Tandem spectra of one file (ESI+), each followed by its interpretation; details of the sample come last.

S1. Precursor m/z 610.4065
DOMINANT: m/z 57.0701 [C4H9+] 88.0391 [C3H6NO2+] 98.9840 [H4O4P+] 106.0497 [C3H8NO3+] 155.0101 [C3H8O5P+] 425.3979 [C27H53O3+]
INTERMEDIATE: m/z 60.0445 [C2H6NO+] 71.0855 [C5H11+] 81.0697 [C6H9+] 85.1011 [C6H13+] 95.0853 [C7H11+] 104.1068 [C5H14NO+] 438.3923 [C27H52NO3+] 505.3648 [C27H54O6P+]
Annotation?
Lipid LPS 24:0 (C30H60NO9P, [M+H]+); chains and positions are not fixed. (p = 0.95). RT = 345 s

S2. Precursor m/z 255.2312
DOMINANT: m/z 55.0545 [C4H7+] 57.0701 [C4H9+] 67.0543 [C5H7+] 69.0699 [C5H9+] 71.0855 [C5H11+] 81.0698 [C6H9+] 83.0854 [C6H11+] 93.0698 [C7H9+] 95.0854 [C7H11+] 107.0854 [C8H11+] 109.1009 [C8H13+] 121.1010 [C9H13+] 130.1589 219.2102 [C16H27+ (2 H2O lost)]
Identity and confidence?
Composition C16H31O2+; not identified further. Class: Fatty Acyls. (p = 1.00). RT = 347 s

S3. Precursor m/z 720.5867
DOMINANT: m/z 86.0962 [C5H12N+] 184.0730 [C5H15NO4P+]
INTERMEDIATE: m/z 124.9996 [C2H6O4P+]
MINOR: m/z 56.0498 60.0809 [C3H10N+] 70.0651 71.0729 84.0805 87.0995 98.9839 104.1068 185.0766
Best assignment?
[M+H]+ of PC O-32:0, C40H82NO7P (rule-based lipid annotation). RT = 347 s

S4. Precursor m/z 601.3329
DOMINANT: m/z 98.9840 [H4O4P+] 341.3043 [C21H41O3+]
INTERMEDIATE: m/z 57.0701 [C4H9+] 71.0855 [C5H11+] 95.0854 [C7H11+] 155.0101 [C3H8O5P+]
MINOR: m/z 55.0545 [C4H7+] 67.0543 [C5H7+] 69.0699 [C5H9+] 81.0335 [C5H5O+] 81.0698 [C6H9+] 83.0853 [C6H11+] 85.1010 [C6H13+] 109.1009 [C8H13+]
What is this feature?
Lipid LPI 18:0 (C27H53O12P, [M+H]+); chains and positions are not fixed. (p = 0.95). RT = 350 s

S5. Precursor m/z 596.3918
DOMINANT: m/z 57.0701 [C4H9+] 88.0392 [C3H6NO2+] 98.9840 [H4O4P+] 106.0497 [C3H8NO3+] 155.0101 [C3H8O5P+] 411.3824 [C26H51O3+]
INTERMEDIATE: m/z 60.0446 [C2H6NO+] 71.0856 [C5H11+] 81.0696 [C6H9+] 85.1010 [C6H13+] 86.0962 [C5H12N+] 95.0855 [C7H11+] 104.1069 [C5H14NO+] 491.3477 [C26H52O6P+]
Identity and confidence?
Lipid LPS 23:0 (C29H58NO9P, [M+H]+); chains and positions are not fixed. (p = 0.93). RT = 350 s

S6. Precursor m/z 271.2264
DOMINANT: m/z 55.0545 [C4H7+] 57.0701 [C4H9+] 67.0543 [C5H7+] 69.0699 [C5H9+] 71.0855 [C5H11+] 81.0698 [C6H9+] 83.0854 [C6H11+] 95.0854 [C7H11+] 97.1012 [C7H13+] 109.1011 [C8H13+] 206.9620 229.9787
INTERMEDIATE: m/z 93.0697 [C7H9+] 217.1947
What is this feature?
Level 3: related to FA 14:1, with +C2H4O (+44.0262 Da). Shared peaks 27, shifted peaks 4. So [M+H]+ of C16H30O3. The link is tentative. RT = 359 s

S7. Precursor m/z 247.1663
DOMINANT: m/z 124.0867 [C6H10N3+]
INTERMEDIATE: m/z 81.0698 [C6H9+] 93.0698 [C7H9+] 121.1010 182.9963 201.0068
MINOR: m/z 67.0542 [C5H7+] 79.0541 [C6H7+] 91.0542 [C7H7+] 95.0853 [C7H11+] 107.0855 [C8H11+] 135.1168 164.9856 206.0120
What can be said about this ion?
Composition C12H19N6+; not identified further. (p = 0.98). RT = 363 s

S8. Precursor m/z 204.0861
DOMINANT: m/z 60.0445 [C2H6NO+] 163.0175
INTERMEDIATE: m/z 69.0334 [C4H5O+] 84.0442 [C4H6NO+] 126.0547 [C6H8NO2+ (C2H6O3 lost)] 133.0074 138.0547 [C7H8NO2+ (CH6O3 lost)] 145.0073 181.0282 204.0866 [precursor]
MINOR: m/z 85.0283 [C4H5O2+] 97.0074 139.9817 144.0653 [C6H10NO3+ (C2H4O2 lost)]
What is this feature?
Composition C8H14NO5+; not identified further. (p = 0.94). RT = 369 s.
Ranked candidates: 18% N-Acetyl-glucopyranosylamine, CC(=O)NC1OC(CO)C(O)C(O)C1O as [M+H-H2O]+ | 6% N-acetylglucosamine, CC(=O)NC1C(O)OC(CO)C(O)C1O as [M+H-H2O]+ | 6% CC(=O)NC1C(O)C2COC(O2)C1O as [M+H]+ | 70% none of these

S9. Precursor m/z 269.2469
DOMINANT: m/z 55.0545 [C4H7+] 57.0701 [C4H9+] 67.0542 [C5H7+] 69.0699 [C5H9+] 81.0698 [C6H9+] 83.0854 [C6H11+] 93.0697 [C7H9+] 95.0853 [C7H11+] 121.1010 [C9H13+] 135.1165 [C10H15+] 136.0615 137.0659 219.2102 [C16H27+ (CH6O2 lost)] 251.1998
Annotation?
Composition C17H33O2+; not identified further. (p = 0.99). RT = 373 s

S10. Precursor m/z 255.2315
DOMINANT: m/z 55.0545 [C4H7+] 57.0701 [C4H9+] 67.0543 [C5H7+] 69.0699 [C5H9+] 71.0855 [C5H11+] 81.0697 [C6H9+] 83.0854 [C6H11+] 93.0697 [C7H9+] 95.0854 [C7H11+] 97.1012 [C7H13+] 109.1010 [C8H13+] 130.1588 135.1168 [C10H15+] 219.2106 [C16H27+ (2 H2O lost)]
Identity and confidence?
Composition C16H31O2+; not identified further. Class: Fatty Acyls. (p = 1.00). RT = 380 s

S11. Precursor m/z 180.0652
DOMINANT: m/z 108.0442 [C6H6NO+ (C3H4O2 lost)] 134.0598 [C8H8NO+ (CH2O2 lost)] 152.0703 [C8H10NO2+ (CO lost)]
INTERMEDIATE: m/z 80.0493 [C5H6N+] 106.0649 [C7H8N+ (C2H2O3 lost)] 120.0805 162.0909 180.0646 [precursor]
MINOR: m/z 79.0541 [C6H7+] 94.0650 [C6H8N+ (C3H2O3 lost)] 134.0960 138.0907 152.0162 152.1063
Identity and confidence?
Composition C9H10NO3+; not identified further. (p = 1.00). RT = 410 s.
Ranked candidates: 4% alapyridaine, CC(C(=O)[O-])[n+]1cc(O)ccc1CO as [M+H-H2O]+ | 4% 2-[2-formyl-5-(hydroxymethyl)pyrrol-1-yl]propanoic acid, CC(C(=O)O)n1c(C=O)ccc1CO as [M+H-H2O]+ (in silico) | 3% CC1C(=O)OCc2ccc(C=O)n21 as [M+H]+ | 89% none of these

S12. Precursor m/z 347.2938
DOMINANT: m/z 67.0542 [C5H7+] 79.0541 [C6H7+] 81.0698 [C6H9+] 93.0697 [C7H9+] 95.0853 [C7H11+] 113.0594 [C6H9O2+] 121.1009 [C9H13+] 347.2934 [precursor]
INTERMEDIATE: m/z 69.0698 [C5H9+] 105.0698 [C8H9+] 107.0853 [C8H11+] 109.1011 [C8H13+] 119.0853 [C9H11+] 135.1164 [C10H15+]
Which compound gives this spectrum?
Composition C23H39O2+; not identified further. (p = 0.99). RT = 411 s

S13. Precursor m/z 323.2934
DOMINANT: m/z 55.0545 [C4H7+] 57.0700 [C4H9+] 67.0543 [C5H7+] 69.0699 [C5H9+] 79.0542 [C6H7+] 81.0697 [C6H9+] 83.0854 [C6H11+] 93.0696 [C7H9+] 95.0854 [C7H11+] 97.1012 [C7H13+] 107.0852 [C8H11+] 109.1011 [C8H13+] 273.2569 [C20H33+ (CH6O2 lost)] 291.2675 [C20H35O+ (CH4O lost)]
Identity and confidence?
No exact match. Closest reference: FA 18:1;O methyl ester ([M+H-H2O]+ 295.2632), shifted by +28.0313 (+C2H4). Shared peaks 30, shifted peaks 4. That gives C21H39O2+. Likely change: C2H4 more (chain two carbons longer, or two methyls). The link is tentative. RT = 413 s

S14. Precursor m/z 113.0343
DOMINANT: m/z 69.0334 70.0286 [C3H4NO+ (HNCO lost)] 113.0342 [precursor]
INTERMEDIATE: m/z 96.0078 [C4H2NO2+ (NH3 lost)]
MINOR: m/z 53.0024 [C3HO+ (CH4N2O lost)] 56.9650 67.0542 70.0651 71.0490 71.9401 84.0148 95.0237 [C4H3N2O+ (H2O lost)] 95.0490 96.0441
What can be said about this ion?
Composition C4H5N2O2+; not identified further. Class: Diazines. (p = 1.00). RT = 415 s

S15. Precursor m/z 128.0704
DOMINANT: m/z 57.0449 82.0649 [C5H8N+ (CH2O2 lost)] 86.0598 [C4H8NO+ (C2H2O lost)] 110.0315 128.0701 [precursor]
INTERMEDIATE: m/z 100.0755 [C5H10NO+ (CO lost)] 110.0598 [C6H8NO+ (H2O lost)]
MINOR: m/z 53.0388 [C4H5+ (C2H5NO2 lost)] 54.0421 55.0545 [C4H7+ (C2H3NO2 lost)] 58.0653 [C3H8N+ (C3H2O2 lost)] 82.0367 84.0807 [C5H10N+ (CO2 lost)] 111.0437 [C6H7O2+ (NH3 lost)]
Annotation?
Composition C6H10NO2+; not identified further. (p = 1.00). RT = 415 s

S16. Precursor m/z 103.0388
DOMINANT: m/z 57.0337 [C3H5O+ (CH2O2 lost)] 85.0283 [C4H5O2+ (H2O lost)] 103.0388 [precursor]
INTERMEDIATE: m/z 72.9370
MINOR: m/z 56.9425 56.9649 60.0445 61.0285 70.9578 75.0095 84.0149 84.9595 86.0316 90.9475
Best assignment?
Likely formula C4H6O3 ([M+H]+, ion C4H7O3+). (p = 0.95). RT = 421 s.
Ranked candidates for C4H6O3 [M+H]+: 6% Acetoacetic acid, CC(=O)CC(=O)O | 6% O=C1CC(O)CO1 | 5% 3,4-dihydroxybut-3-en-2-one, CC(=O)C(O)=CO | 83% none of these

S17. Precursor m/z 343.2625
DOMINANT: m/z 81.0698 [C6H9+] 93.0698 [C7H9+] 343.2623 [precursor]
INTERMEDIATE: m/z 67.0543 [C5H7+] 79.0542 [C6H7+] 91.0541 [C7H7+] 95.0853 [C7H11+] 105.0697 [C8H9+] 107.0854 [C8H11+] 119.0853 [C9H11+] 131.0854 [C10H11+] 133.1010 [C10H13+] 145.1008 [C11H13+] 311.2365 [C22H31O+ (CH4O lost)]
What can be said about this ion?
Composition C23H35O2+; not identified further. Class: Fatty Acyls. (p = 1.00). RT = 442 s

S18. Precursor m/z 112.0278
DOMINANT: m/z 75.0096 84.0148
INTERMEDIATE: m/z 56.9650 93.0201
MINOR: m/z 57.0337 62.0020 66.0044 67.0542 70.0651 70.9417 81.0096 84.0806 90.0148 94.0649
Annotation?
Not annotated. RT = 443 s

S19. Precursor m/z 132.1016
DOMINANT: m/z 86.0962 [C5H12N+ (CH2O2 lost)]
INTERMEDIATE: m/z 90.9031 122.0190
MINOR: m/z 69.0698 [C5H9+ (CH5NO2 lost)] 72.0807 84.0444 86.0599 87.0438 97.0075 99.0031 104.0085 132.1017 [precursor]
What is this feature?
Likely formula C6H13NO2 ([M+H]+, ion C6H14NO2+). Class: Carboxylic acids and derivatives. (p = 0.98). RT = 446 s.
Ranked candidates for C6H13NO2 [M+H]+: 30% Leucine, CC(C)CC(N)C(=O)O | 13% Isoleucine, CCC(C)C(N)C(=O)O | 3% Norleucine, CCCCC(N)C(=O)O | 54% none of these

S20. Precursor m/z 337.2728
DOMINANT: m/z 55.0545 [C4H7+] 67.0543 [C5H7+] 69.0697 [C5H9+] 79.0540 [C6H7+] 81.0698 [C6H9+] 91.0541 [C7H7+] 93.0698 [C7H9+] 95.0854 [C7H11+] 105.0698 [C8H9+] 107.0852 [C8H11+] 119.0852 [C9H11+] 161.0957 [C11H13O+] 287.2370 [C20H31O+ (CH6O2 lost)] 319.2633 [C21H35O2+ (H2O lost)]
Annotation?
Composition C21H37O3+; not identified further. (p = 0.98). RT = 448 s

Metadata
Source: Mus musculus
MS platform: Q Exactive
Preparation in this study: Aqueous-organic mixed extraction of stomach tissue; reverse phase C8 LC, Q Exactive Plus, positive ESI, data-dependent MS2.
Run details: stomach position: left; method: C8 reverse phase, positive ESI, Q Exactive Plus, ddMS2; health: uninfected; material: stomach tissue; time: 12 days
Dataset: Mice GIMap Stomach Positive
MassIVE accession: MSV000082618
